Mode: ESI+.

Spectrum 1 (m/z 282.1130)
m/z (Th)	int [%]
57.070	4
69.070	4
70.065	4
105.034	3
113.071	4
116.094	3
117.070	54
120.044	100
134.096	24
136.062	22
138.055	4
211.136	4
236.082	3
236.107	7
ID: The ion is C17H16NO3+. Likely class: Benzene and substituted derivatives. tR 8.8 min.
Assigned peaks: 57.070 C4H9+ | 117.070 C9H9+ | 120.044 C7H6NO+ | 134.096 C9H12N+ | 138.055 C7H8NO2+ | 236.107 C16H14NO+ (loss of CH2O2)

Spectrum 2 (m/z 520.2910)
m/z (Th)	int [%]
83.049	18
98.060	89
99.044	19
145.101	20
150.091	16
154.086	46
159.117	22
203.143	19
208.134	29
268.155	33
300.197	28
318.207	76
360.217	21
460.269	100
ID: The ion is C28H42NO8+. tR 8.6 min.
Assigned peaks: 83.049 C5H7O+ | 98.060 C5H8NO+ | 99.044 C5H7O2+ | 145.101 C11H13+ | 150.091 C9H12NO+ | 154.086 C8H12NO2+ | 159.117 C12H15+ | 203.143 C14H19O+ | 208.134 C12H18NO2+ | 268.155 C14H22NO4+ | 300.197 C19H26NO2+ | 318.207 C19H28NO3+ | 360.217 C21H30NO4+ | 460.269 C26H38NO6+ (loss of C2H4O2)

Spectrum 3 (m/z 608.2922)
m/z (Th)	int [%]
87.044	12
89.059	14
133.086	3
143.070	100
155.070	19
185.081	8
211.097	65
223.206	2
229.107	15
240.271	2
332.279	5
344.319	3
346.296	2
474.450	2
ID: Formula C27H42O14 ([M+NH4]+), rings plus double bonds: 7. No structure assigned. tR 8.6 min.
Assigned peaks: 87.044 C4H7O2+ | 89.059 C4H9O2+ | 143.070 C7H11O3+ | 155.070 C8H11O3+ | 185.081 C9H13O4+ | 211.097 C11H15O4+ | 229.107 C11H17O5+ | 332.279 C18H38NO4+

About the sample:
Organism or sample type: Burkholderia
Instrument: Orbitrap ID-X
This injection: medium: 2S4G; extract: methanol pellet extraction; method: Orbitrap ID-X LC-MS/MS
Data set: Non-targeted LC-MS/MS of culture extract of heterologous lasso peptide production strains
